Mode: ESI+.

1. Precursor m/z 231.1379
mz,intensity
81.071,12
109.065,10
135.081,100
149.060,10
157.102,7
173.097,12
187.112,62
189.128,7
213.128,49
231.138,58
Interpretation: The ion is C15H19O2+. tR 332 s.
Peak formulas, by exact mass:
- 231.138 C15H19O2+ (precursor)
- 213.128 C15H17O+ (H2O lost)
- 189.128 C13H17O+ (C2H2O lost)
- 187.112 C13H15O+ (C2H4O lost)
- 173.097 C12H13O+ (C3H6O lost)
- 157.102 C12H13+ (C3H6O2 lost)
- 149.060 C9H9O2+ (C6H10 lost)
- 135.081 C9H11O+ (C6H8O lost)
- 109.065 C7H9O+
- 81.071 C6H9+

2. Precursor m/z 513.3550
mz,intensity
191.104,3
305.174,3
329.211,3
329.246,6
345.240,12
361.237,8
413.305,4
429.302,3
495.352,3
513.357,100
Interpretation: Ion C30H50NaO5+, likely [M+Na]+ of C30H50O5; structure open. Likely class: Prenol lipids. tR 329 s.
Peak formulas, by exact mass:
- 513.357 C30H50NaO5+ (precursor)
- 429.302 C27H41O4+ (C3H9NaO lost)
- 345.240 C20H34NaO3+
- 329.246 C20H34NaO2+
- 191.104 C10H16NaO2+

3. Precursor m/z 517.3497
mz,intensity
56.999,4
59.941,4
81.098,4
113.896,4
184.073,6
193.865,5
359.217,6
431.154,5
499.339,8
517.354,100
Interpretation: Unknown. tR 340 s.

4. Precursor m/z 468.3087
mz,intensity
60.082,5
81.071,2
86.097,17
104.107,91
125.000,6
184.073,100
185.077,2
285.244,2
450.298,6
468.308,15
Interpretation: Lipid: LPC 14:0 (C22H46NO7P, [M+H]+). tR 337 s.
Peak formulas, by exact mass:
- 468.308 C22H47NO7P+ (precursor)
- 450.298 C22H45NO6P+ (H2O lost)
- 184.073 C5H15NO4P+
- 125.000 C2H6O4P+
- 104.107 C5H14NO+
- 86.097 C5H12N+
- 60.082 C3H10N+

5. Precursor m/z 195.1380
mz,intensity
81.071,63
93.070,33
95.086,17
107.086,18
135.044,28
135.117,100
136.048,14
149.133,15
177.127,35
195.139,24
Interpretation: Ion C12H19O2+, likely [M+H]+ of C12H18O2; structure open. tR 320 s.
Peak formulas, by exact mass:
- 195.139 C12H19O2+ (precursor)
- 177.127 C12H17O+ (H2O lost)
- 149.133 C11H17+ (CH2O2 lost)
- 135.117 C10H15+ (C2H4O2 lost)
- 107.086 C8H11+ (C4H8O2 lost)
- 95.086 C7H11+
- 93.070 C7H9+
- 81.071 C6H9+

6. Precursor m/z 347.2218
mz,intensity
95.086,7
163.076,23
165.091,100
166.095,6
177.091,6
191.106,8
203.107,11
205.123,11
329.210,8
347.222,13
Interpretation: The ion is C21H31O4+. Likely class: Benzopyrans. tR 306 s.
Peak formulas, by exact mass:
- 347.222 C21H31O4+ (precursor)
- 205.123 C13H17O2+
- 203.107 C13H15O2+
- 177.091 C11H13O2+
- 165.091 C10H13O2+
- 163.076 C10H11O2+
- 95.086 C7H11+

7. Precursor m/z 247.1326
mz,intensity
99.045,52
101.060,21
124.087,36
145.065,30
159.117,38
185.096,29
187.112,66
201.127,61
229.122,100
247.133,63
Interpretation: The ion is C15H19O3+. tR 335 s.
Peak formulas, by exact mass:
- 247.133 C15H19O3+ (precursor)
- 229.122 C15H17O2+ (H2O lost)
- 201.127 C14H17O+ (CH2O2 lost)
- 187.112 C13H15O+ (C2H4O2 lost)
- 185.096 C13H13O+ (C2H6O2 lost)
- 159.117 C12H15+ (C3H4O3 lost)
- 145.065 C10H9O+
- 101.060 C5H9O2+
- 99.045 C5H7O2+

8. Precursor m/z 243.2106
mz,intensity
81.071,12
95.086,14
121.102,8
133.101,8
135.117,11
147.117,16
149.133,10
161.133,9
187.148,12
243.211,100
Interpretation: The ion is C18H27+. tR 308 s.
Peak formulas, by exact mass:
- 243.211 C18H27+ (precursor)
- 187.148 C14H19+ (C4H8 lost)
- 161.133 C12H17+ (C6H10 lost)
- 149.133 C11H17+ (C7H10 lost)
- 147.117 C11H15+ (C7H12 lost)
- 135.117 C10H15+
- 133.101 C10H13+
- 121.102 C9H13+
- 95.086 C7H11+
- 81.071 C6H9+

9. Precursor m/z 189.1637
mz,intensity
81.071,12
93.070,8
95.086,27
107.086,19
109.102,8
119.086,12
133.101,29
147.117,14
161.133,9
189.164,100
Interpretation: The ion is C14H21+. tR 308 s.
Peak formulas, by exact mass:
- 189.164 C14H21+ (precursor)
- 161.133 C12H17+ (C2H4 lost)
- 147.117 C11H15+ (C3H6 lost)
- 133.101 C10H13+ (C4H8 lost)
- 119.086 C9H11+ (C5H10 lost)
- 109.102 C8H13+ (C6H8 lost)
- 107.086 C8H11+ (C6H10 lost)
- 95.086 C7H11+ (C7H10 lost)
- 93.070 C7H9+ (C7H12 lost)
- 81.071 C6H9+

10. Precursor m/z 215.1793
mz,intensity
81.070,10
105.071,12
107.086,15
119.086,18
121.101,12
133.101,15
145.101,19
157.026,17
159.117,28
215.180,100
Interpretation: The ion is C16H23+. tR 328 s.
Peak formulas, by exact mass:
- 215.180 C16H23+ (precursor)
- 159.117 C12H15+ (C4H8 lost)
- 145.101 C11H13+ (C5H10 lost)
- 133.101 C10H13+ (C6H10 lost)
- 121.101 C9H13+ (C7H10 lost)
- 119.086 C9H11+ (C7H12 lost)
- 107.086 C8H11+
- 105.071 C8H9+
- 81.070 C6H9+

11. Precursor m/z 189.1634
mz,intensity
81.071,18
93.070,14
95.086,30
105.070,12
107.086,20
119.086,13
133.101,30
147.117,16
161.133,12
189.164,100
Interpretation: The ion is C14H21+. tR 342 s.
Peak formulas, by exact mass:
- 189.164 C14H21+ (precursor)
- 161.133 C12H17+ (C2H4 lost)
- 147.117 C11H15+ (C3H6 lost)
- 133.101 C10H13+ (C4H8 lost)
- 119.086 C9H11+ (C5H10 lost)
- 107.086 C8H11+ (C6H10 lost)
- 105.070 C8H9+ (C6H12 lost)
- 95.086 C7H11+ (C7H10 lost)
- 93.070 C7H9+ (C7H12 lost)
- 81.071 C6H9+

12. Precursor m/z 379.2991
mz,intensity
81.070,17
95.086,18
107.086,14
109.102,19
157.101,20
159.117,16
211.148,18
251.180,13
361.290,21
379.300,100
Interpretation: Ion formula probably C27H39O+. tR 327 s.
Peak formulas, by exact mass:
- 379.300 C27H39O+ (precursor)
- 361.290 C27H37+ (H2O lost)
- 251.180 C19H23+
- 211.148 C16H19+
- 159.117 C12H15+
- 157.101 C12H13+
- 109.102 C8H13+
- 107.086 C8H11+
- 95.086 C7H11+
- 81.070 C6H9+

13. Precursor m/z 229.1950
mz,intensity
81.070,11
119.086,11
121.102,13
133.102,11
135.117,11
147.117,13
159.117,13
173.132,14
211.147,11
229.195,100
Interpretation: The ion is C17H25+. tR 313 s.
Peak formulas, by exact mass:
- 229.195 C17H25+ (precursor)
- 173.132 C13H17+ (C4H8 lost)
- 159.117 C12H15+ (C5H10 lost)
- 147.117 C11H15+ (C6H10 lost)
- 135.117 C10H15+ (C7H10 lost)
- 133.102 C10H13+ (C7H12 lost)
- 121.102 C9H13+
- 119.086 C9H11+
- 81.070 C6H9+

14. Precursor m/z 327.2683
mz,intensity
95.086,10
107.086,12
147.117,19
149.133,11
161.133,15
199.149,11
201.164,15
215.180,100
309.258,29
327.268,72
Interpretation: The ion is C23H35O+. tR 306 s.
Peak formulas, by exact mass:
- 327.268 C23H35O+ (precursor)
- 309.258 C23H33+ (H2O lost)
- 215.180 C16H23+
- 201.164 C15H21+
- 199.149 C15H19+
- 161.133 C12H17+
- 149.133 C11H17+
- 147.117 C11H15+
- 107.086 C8H11+
- 95.086 C7H11+
Structure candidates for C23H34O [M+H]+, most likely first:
- C=C1C=CCC23CCC4C(CCC5CC(O)CCC54C)C2CCC13, p=0.07
- C#CC(C)C1CCC2C3CC=C4CC(O)CCC4(C)C3CCC12C, p=0.06
- CC1CC(O)CC2CCC3=C4CCC5CCCCC5C4=CCC3C12, p=0.03
- something else, p=0.84

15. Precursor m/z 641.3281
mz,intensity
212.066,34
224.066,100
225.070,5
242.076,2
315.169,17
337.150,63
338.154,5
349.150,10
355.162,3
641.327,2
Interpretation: Unassigned. tR 309 s.

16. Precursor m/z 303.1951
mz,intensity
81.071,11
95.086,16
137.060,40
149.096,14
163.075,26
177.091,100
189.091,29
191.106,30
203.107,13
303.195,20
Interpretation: The ion is C19H27O3+. Likely class: Steroids and steroid derivatives. tR 333 s.
Peak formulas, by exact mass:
- 303.195 C19H27O3+ (precursor)
- 203.107 C13H15O2+
- 191.106 C12H15O2+
- 189.091 C12H13O2+
- 177.091 C11H13O2+
- 163.075 C10H11O2+
- 149.096 C10H13O+
- 137.060 C8H9O2+
- 95.086 C7H11+
- 81.071 C6H9+

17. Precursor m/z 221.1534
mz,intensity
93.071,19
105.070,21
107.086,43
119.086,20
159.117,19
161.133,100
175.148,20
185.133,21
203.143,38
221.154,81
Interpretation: The ion is C14H21O2+. tR 342 s.
Peak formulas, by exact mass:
- 221.154 C14H21O2+ (precursor)
- 203.143 C14H19O+ (H2O lost)
- 185.133 C14H17+ (2 H2O lost)
- 175.148 C13H19+ (CH2O2 lost)
- 161.133 C12H17+ (C2H4O2 lost)
- 159.117 C12H15+ (C2H6O2 lost)
- 119.086 C9H11+
- 107.086 C8H11+
- 105.070 C8H9+
- 93.071 C7H9+

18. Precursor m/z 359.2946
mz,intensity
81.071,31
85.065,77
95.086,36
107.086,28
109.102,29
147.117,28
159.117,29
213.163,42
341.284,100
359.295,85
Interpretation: The ion is C24H39O2+. Likely class: Steroids and steroid derivatives. tR 333 s.
Peak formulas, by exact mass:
- 359.295 C24H39O2+ (precursor)
- 341.284 C24H37O+ (H2O lost)
- 213.163 C16H21+
- 159.117 C12H15+
- 147.117 C11H15+
- 109.102 C8H13+
- 107.086 C8H11+
- 95.086 C7H11+
- 85.065 C5H9O+
- 81.071 C6H9+
Structure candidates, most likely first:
- CC(CCCO)C1CCC2=C3CCC4CC(O)CCC4(C)C3CC(O)C21C as [M+H-H2O]+, p=0.17
- 5beta-Cholane-3alpha,7alpha,12alpha,24-tetrol, CC(CCCO)C1CCC2C3C(O)CC4CC(O)CCC4(C)C3CC(O)C12C as [M+H-2H2O]+, p=0.07
- something else, p=0.76

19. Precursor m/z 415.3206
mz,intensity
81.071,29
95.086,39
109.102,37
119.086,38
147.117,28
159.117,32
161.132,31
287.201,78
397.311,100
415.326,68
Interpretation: Unknown. tR 331 s.

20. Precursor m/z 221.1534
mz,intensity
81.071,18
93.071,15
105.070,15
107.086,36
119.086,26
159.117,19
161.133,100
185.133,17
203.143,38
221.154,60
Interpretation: Ion C14H21O2+, likely [M+H]+ of C14H20O2; structure open. tR 311 s.
Peak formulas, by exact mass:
- 221.154 C14H21O2+ (precursor)
- 203.143 C14H19O+ (H2O lost)
- 185.133 C14H17+ (2 H2O lost)
- 161.133 C12H17+ (C2H4O2 lost)
- 159.117 C12H15+ (C2H6O2 lost)
- 119.086 C9H11+
- 107.086 C8H11+
- 105.070 C8H9+
- 93.071 C7H9+
- 81.071 C6H9+

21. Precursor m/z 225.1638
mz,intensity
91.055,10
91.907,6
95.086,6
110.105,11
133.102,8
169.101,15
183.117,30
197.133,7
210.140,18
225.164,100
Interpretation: The ion is C17H21+. tR 323 s.
Peak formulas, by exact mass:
- 225.164 C17H21+ (precursor)
- 210.140 C16H18+•
- 197.133 C15H17+ (C2H4 lost)
- 183.117 C14H15+ (C3H6 lost)
- 169.101 C13H13+ (C4H8 lost)
- 133.102 C10H13+ (C7H8 lost)
- 95.086 C7H11+
- 91.055 C7H7+

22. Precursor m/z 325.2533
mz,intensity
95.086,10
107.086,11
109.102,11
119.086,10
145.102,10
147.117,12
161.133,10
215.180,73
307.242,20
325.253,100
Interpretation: The ion is C23H33O+. tR 322 s.
Peak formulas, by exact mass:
- 325.253 C23H33O+ (precursor)
- 307.242 C23H31+ (H2O lost)
- 215.180 C16H23+
- 161.133 C12H17+
- 147.117 C11H15+
- 145.102 C11H13+
- 119.086 C9H11+
- 109.102 C8H13+
- 107.086 C8H11+
- 95.086 C7H11+

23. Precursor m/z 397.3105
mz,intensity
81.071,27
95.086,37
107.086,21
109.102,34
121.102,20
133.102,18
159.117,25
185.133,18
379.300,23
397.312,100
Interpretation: The ion is C27H41O2+. Likely class: Steroids and steroid derivatives. tR 318 s.
Peak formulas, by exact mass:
- 397.312 C27H41O2+ (precursor)
- 379.300 C27H39O+ (H2O lost)
- 185.133 C14H17+
- 159.117 C12H15+
- 133.102 C10H13+
- 121.102 C9H13+
- 109.102 C8H13+
- 107.086 C8H11+
- 95.086 C7H11+
- 81.071 C6H9+
Structure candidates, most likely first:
- 3beta,7alpha-Dihydroxy-5-cholestenoate, CC(CCCC(C)C1CCC2C3C(O)C=C4CC(O)CCC4(C)C3CCC12C)C(=O)O as [M+H-2H2O]+, p=0.22
- CC(CCCC(C)C1CCC2C3C=CC4=CC(O)CCC4(C)C3CCC12C)C(=O)O as [M+H-H2O]+, p=0.04
- 3beta,4beta-dihydroxycholest-5-en-26-oate, CC(CCCC(C)C1CCC2C3CC=C4C(O)C(O)CCC4(C)C3CCC12C)C(=O)O as [M+H-2H2O]+, p=0.04
- something else, p=0.70

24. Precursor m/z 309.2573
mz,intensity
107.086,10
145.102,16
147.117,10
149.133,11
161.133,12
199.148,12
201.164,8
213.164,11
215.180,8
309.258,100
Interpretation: The ion is C23H33+. This ion alone may not settle the call. tR 312 s.
Peak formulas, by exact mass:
- 309.258 C23H33+ (precursor)
- 215.180 C16H23+ (C7H10 lost)
- 213.164 C16H21+ (C7H12 lost)
- 201.164 C15H21+
- 199.148 C15H19+
- 161.133 C12H17+
- 149.133 C11H17+
- 147.117 C11H15+
- 145.102 C11H13+
- 107.086 C8H11+

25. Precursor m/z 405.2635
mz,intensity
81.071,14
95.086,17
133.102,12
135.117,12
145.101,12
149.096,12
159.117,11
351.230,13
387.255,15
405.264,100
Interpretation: The ion is C24H37O5+. tR 314 s.
Peak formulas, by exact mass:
- 405.264 C24H37O5+ (precursor)
- 387.255 C24H35O4+ (H2O lost)
- 159.117 C12H15+
- 149.096 C10H13O+
- 145.101 C11H13+
- 135.117 C10H15+
- 133.102 C10H13+
- 95.086 C7H11+
- 81.071 C6H9+

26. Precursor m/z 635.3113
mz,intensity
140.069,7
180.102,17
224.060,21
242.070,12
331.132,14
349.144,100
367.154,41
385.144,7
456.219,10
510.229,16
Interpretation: No annotation. tR 309 s.

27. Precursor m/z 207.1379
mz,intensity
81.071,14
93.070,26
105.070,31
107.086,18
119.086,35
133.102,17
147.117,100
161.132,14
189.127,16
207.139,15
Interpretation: The ion is C13H19O2+. tR 321 s.
Peak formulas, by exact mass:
- 207.139 C13H19O2+ (precursor)
- 189.127 C13H17O+ (H2O lost)
- 161.132 C12H17+ (CH2O2 lost)
- 147.117 C11H15+ (C2H4O2 lost)
- 133.102 C10H13+ (C3H6O2 lost)
- 119.086 C9H11+ (C4H8O2 lost)
- 107.086 C8H11+
- 105.070 C8H9+
- 93.070 C7H9+
- 81.071 C6H9+

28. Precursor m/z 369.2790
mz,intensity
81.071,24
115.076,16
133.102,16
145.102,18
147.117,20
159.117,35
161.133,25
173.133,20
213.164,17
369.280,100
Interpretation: The ion is C25H37O2+. Likely class: Steroids and steroid derivatives. tR 316 s.
Peak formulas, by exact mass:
- 369.280 C25H37O2+ (precursor)
- 213.164 C16H21+
- 173.133 C13H17+
- 161.133 C12H17+
- 159.117 C12H15+
- 147.117 C11H15+
- 145.102 C11H13+
- 133.102 C10H13+
- 115.076 C6H11O2+
- 81.071 C6H9+

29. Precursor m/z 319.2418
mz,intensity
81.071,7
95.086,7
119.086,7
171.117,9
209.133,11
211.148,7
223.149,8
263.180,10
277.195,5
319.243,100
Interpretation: The ion is C24H31+. tR 326 s.
Peak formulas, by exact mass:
- 319.243 C24H31+ (precursor)
- 277.195 C21H25+ (C3H6 lost)
- 263.180 C20H23+ (C4H8 lost)
- 223.149 C17H19+ (C7H12 lost)
- 211.148 C16H19+
- 209.133 C16H17+
- 171.117 C13H15+
- 119.086 C9H11+
- 95.086 C7H11+
- 81.071 C6H9+

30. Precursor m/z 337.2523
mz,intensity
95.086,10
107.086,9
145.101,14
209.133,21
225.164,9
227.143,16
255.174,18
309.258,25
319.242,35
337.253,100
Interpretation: The ion is C24H33O+. tR 325 s.
Peak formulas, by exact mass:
- 337.253 C24H33O+ (precursor)
- 319.242 C24H31+ (H2O lost)
- 309.258 C23H33+ (CO lost)
- 255.174 C18H23O+ (C6H10 lost)
- 227.143 C16H19O+
- 225.164 C17H21+
- 209.133 C16H17+
- 145.101 C11H13+
- 107.086 C8H11+
- 95.086 C7H11+

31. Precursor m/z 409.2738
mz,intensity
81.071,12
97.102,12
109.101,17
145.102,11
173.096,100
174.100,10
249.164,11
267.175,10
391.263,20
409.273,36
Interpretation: The ion is C27H37O3+. tR 307 s.
Peak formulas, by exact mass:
- 409.273 C27H37O3+ (precursor)
- 391.263 C27H35O2+ (H2O lost)
- 267.175 C19H23O+
- 249.164 C19H21+
- 173.096 C12H13O+
- 145.102 C11H13+
- 109.101 C8H13+
- 97.102 C7H13+
- 81.071 C6H9+

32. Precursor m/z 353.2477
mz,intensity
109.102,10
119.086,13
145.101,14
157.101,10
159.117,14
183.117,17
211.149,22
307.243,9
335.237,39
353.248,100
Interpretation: The ion is C24H33O2+. Likely class: Steroids and steroid derivatives. tR 331 s.
Peak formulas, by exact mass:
- 353.248 C24H33O2+ (precursor)
- 335.237 C24H31O+ (H2O lost)
- 307.243 C23H31+ (CH2O2 lost)
- 211.149 C16H19+
- 183.117 C14H15+
- 159.117 C12H15+
- 157.101 C12H13+
- 145.101 C11H13+
- 119.086 C9H11+
- 109.102 C8H13+

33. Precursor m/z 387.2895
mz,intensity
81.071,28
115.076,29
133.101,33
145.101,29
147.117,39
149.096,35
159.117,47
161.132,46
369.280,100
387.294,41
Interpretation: The ion is C25H39O3+. tR 317 s.
Peak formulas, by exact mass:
- 387.294 C25H39O3+ (precursor)
- 369.280 C25H37O2+ (H2O lost)
- 161.132 C12H17+
- 159.117 C12H15+
- 149.096 C10H13O+
- 147.117 C11H15+
- 145.101 C11H13+
- 133.101 C10H13+
- 115.076 C6H11O2+
- 81.071 C6H9+

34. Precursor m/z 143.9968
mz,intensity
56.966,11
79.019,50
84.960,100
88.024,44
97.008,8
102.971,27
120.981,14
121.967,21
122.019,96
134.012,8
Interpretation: Not annotated. tR 335 s.

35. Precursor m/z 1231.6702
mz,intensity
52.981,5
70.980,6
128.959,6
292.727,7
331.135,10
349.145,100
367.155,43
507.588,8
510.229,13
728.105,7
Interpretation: No annotation. tR 310 s.

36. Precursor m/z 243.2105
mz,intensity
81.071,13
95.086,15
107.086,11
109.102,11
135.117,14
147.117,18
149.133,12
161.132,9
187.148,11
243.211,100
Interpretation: The ion is C18H27+. tR 342 s.
Peak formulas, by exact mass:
- 243.211 C18H27+ (precursor)
- 187.148 C14H19+ (C4H8 lost)
- 161.132 C12H17+ (C6H10 lost)
- 149.133 C11H17+ (C7H10 lost)
- 147.117 C11H15+ (C7H12 lost)
- 135.117 C10H15+
- 109.102 C8H13+
- 107.086 C8H11+
- 95.086 C7H11+
- 81.071 C6H9+

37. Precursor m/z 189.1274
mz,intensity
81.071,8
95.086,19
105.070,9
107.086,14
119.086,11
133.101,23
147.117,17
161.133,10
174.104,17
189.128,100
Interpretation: The ion is C13H17O+. tR 318 s.
Peak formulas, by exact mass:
- 189.128 C13H17O+ (precursor)
- 174.104 C12H14O+•
- 161.133 C12H17+ (CO lost)
- 147.117 C11H15+ (C2H2O lost)
- 133.101 C10H13+ (C3H4O lost)
- 119.086 C9H11+ (C4H6O lost)
- 107.086 C8H11+ (C5H6O lost)
- 105.070 C8H9+ (C5H8O lost)
- 95.086 C7H11+ (C6H6O lost)
- 81.071 C6H9+

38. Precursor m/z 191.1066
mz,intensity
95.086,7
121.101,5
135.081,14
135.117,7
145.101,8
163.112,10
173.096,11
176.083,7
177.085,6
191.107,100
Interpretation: The ion is C12H15O2+. tR 315 s.
Peak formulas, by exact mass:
- 191.107 C12H15O2+ (precursor)
- 176.083 C11H12O2+•
- 173.096 C12H13O+ (H2O lost)
- 163.112 C11H15O+ (CO lost)
- 145.101 C11H13+ (CH2O2 lost)
- 135.117 C10H15+ (C2O2 lost)
- 135.081 C9H11O+ (C3H4O lost)
- 121.101 C9H13+ (C3H2O2 lost)
- 95.086 C7H11+ (C5H4O2 lost)

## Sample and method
Organism: Rattus norvegicus
Acquired on: Q Exactive
Study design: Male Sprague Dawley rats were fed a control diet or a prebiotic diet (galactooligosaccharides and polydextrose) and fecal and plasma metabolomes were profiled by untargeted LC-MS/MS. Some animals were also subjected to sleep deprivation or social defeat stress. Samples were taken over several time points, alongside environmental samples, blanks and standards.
Run details: method: C18 reverse phase, positive mode, Q Exactive; strain: Sprague Dawley; time: time point 4; treatment: prebiotic diet (GOS and polydextrose); extract: methanol-water methanol-water (1:1); latitude and longitude as deposited: 42.06 N, 87.67 W; material: feces; sleep: ad libitum
Title: ONR Primary - Stool and Plasma
Keywords: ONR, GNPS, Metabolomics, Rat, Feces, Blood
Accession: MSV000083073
